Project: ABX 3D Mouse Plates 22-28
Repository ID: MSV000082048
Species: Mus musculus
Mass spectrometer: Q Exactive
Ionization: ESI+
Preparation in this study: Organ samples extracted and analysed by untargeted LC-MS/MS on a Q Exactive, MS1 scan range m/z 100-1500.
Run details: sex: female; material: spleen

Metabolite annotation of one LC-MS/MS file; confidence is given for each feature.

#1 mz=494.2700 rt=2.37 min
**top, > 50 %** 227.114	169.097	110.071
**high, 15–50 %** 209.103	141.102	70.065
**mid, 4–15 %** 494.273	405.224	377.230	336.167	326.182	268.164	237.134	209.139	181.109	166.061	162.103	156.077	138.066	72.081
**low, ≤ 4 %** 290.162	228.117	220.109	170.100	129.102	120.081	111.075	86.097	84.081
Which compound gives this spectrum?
C22H36N7O6+; most likely C22H35N7O6 as [M+H]+. No structure assigned. Class: Polypeptides.
Fragment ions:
  494.273: precursor
  405.224: C19H29N6O4+ loss of C3H7NO2
  377.230: C18H29N6O3+
  336.167: C15H22N5O4+
  326.182: C14H24N5O4+
  227.114: C9H15N4O3+
  209.103: C9H13N4O2+
  181.109: C8H13N4O+
  169.097: C8H13N2O2+
  166.061: C7H8N3O2+
  162.103: C9H12N3+
  156.077: C6H10N3O2+
  141.102: C7H13N2O+
  138.066: C6H8N3O+
  110.071: C5H8N3+
  72.081: C4H10N+
  70.065: C4H8N+

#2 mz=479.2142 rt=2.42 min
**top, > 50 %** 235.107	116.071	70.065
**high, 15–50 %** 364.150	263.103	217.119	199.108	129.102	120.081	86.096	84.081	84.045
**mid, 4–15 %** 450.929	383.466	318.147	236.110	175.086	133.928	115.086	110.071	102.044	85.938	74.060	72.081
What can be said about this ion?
C22H31N4O8+; most likely C22H30N4O8 as [M+H]+. No structure assigned. Class: Polypeptides.
Fragment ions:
  364.150: C17H22N3O6+
  263.103: C13H15N2O4+
  235.107: C12H15N2O3+
  217.119: C9H17N2O4+
  199.108: C9H15N2O3+
  175.086: C10H11N2O+
  129.102: C6H13N2O+
  120.081: C8H10N+
  116.071: C5H10NO2+
  115.086: C5H11N2O+
  110.071: C5H8N3+
  86.096: C5H12N+
  84.081: C5H10N+
  84.045: C4H6NO+
  74.060: C3H8NO+
  72.081: C4H10N+
  70.065: C4H8N+
Chance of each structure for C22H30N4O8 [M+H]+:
  CC(O)C(NC(=O)C(Cc1ccccc1)NC(=O)C(N)CC(=O)O)C(=O)N1CCCC1C(=O)O (in silico) 0.20
  none of these 0.80

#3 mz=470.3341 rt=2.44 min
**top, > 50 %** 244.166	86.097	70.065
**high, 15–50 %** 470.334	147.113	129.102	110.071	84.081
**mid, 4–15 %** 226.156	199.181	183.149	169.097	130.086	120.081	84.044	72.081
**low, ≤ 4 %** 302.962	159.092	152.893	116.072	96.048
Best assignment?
C23H44N5O5+; most likely C23H43N5O5 as [M+H]+. No structure assigned. Class: Polypeptides.
Fragment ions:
  470.334: precursor
  244.166: C11H22N3O3+
  226.156: C11H20N3O2+
  199.181: C11H23N2O+
  183.149: C10H19N2O+
  169.097: C8H13N2O2+
  147.113: C6H15N2O2+
  130.086: C6H12NO2+
  129.102: C6H13N2O+
  120.081: C8H10N+
  110.071: C5H8N3+
  86.097: C5H12N+
  84.081: C5H10N+
  84.044: C4H6NO+
  72.081: C4H10N+
  70.065: C4H8N+

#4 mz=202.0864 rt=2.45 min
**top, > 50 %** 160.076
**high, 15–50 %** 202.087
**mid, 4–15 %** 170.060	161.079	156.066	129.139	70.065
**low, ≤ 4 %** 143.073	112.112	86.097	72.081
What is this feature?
The ion is C12H12NO2+. Class: Indoles and derivatives.
Fragment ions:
  202.087: precursor
  170.060: C11H8NO+ loss of CH4O
  160.076: C10H10NO+ loss of C2H2O
  70.065: C4H8N+

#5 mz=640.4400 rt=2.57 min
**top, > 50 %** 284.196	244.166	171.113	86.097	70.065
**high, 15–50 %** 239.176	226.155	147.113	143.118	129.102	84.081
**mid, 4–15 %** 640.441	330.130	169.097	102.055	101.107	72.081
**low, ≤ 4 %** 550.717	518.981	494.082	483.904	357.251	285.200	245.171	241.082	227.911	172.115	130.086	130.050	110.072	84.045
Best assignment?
C31H58N7O7+; most likely C31H57N7O7 as [M+H]+. No structure assigned.
Fragment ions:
  640.441: precursor
  284.196: C14H26N3O3+
  244.166: C11H22N3O3+
  239.176: C13H23N2O2+
  226.155: C11H20N3O2+
  171.113: C8H15N2O2+
  169.097: C8H13N2O2+
  147.113: C6H15N2O2+
  143.118: C7H15N2O+
  129.102: C6H13N2O+
  102.055: C4H8NO2+
  101.107: C5H13N2+
  86.097: C5H12N+
  84.081: C5H10N+
  72.081: C4H10N+
  70.065: C4H8N+

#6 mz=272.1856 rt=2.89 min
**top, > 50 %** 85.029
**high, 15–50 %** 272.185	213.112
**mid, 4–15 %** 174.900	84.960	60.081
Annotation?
[M+H]+ of CAR 7:1, C14H25NO4 (rule-based lipid annotation). The chain is known only by its carbons and double bonds.
Fragment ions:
  272.185: precursor
  213.112: C11H17O4+ loss of C3H9N
  85.029: C4H5O2+
  60.081: C3H10N+

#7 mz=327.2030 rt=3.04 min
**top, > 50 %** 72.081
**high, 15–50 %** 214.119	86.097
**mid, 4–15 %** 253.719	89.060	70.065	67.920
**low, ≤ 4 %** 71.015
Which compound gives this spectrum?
The ion is C15H27N4O4+.
Fragment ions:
  214.119: C9H16N3O3+
  86.097: C5H12N+
  72.081: C4H10N+
  70.065: C4H8N+

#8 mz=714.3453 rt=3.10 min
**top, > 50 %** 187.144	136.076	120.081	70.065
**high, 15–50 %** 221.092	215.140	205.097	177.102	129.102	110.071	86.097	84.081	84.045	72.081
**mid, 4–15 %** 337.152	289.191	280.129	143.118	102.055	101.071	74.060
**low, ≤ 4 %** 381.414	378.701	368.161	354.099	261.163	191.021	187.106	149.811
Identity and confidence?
C34H48N7O10+; most likely C34H47N7O10 as [M+H]+. No structure assigned. Class: Polypeptides.
Fragment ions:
  289.191: C17H25N2O2+
  280.129: C13H18N3O4+
  221.092: C11H13N2O3+
  215.140: C10H19N2O3+
  205.097: C11H13N2O2+
  187.144: C9H19N2O2+
  177.102: C10H13N2O+
  143.118: C7H15N2O+
  136.076: C8H10NO+
  129.102: C6H13N2O+
  120.081: C8H10N+
  110.071: C5H8N3+
  102.055: C4H8NO2+
  101.071: C4H9N2O+
  86.097: C5H12N+
  84.081: C5H10N+
  84.045: C4H6NO+
  74.060: C3H8NO+
  72.081: C4H10N+
  70.065: C4H8N+
Chance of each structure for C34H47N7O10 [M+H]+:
  CC(C)CC(NC(=O)C(N)C(C)O)C(=O)NC(Cc1ccc(O)cc1)C(=O)NCC(=O)NC(Cc1ccccc1)C(=O)NC(CC(N)=O)C(=O)O (in silico) 0.17
  none of these 0.83
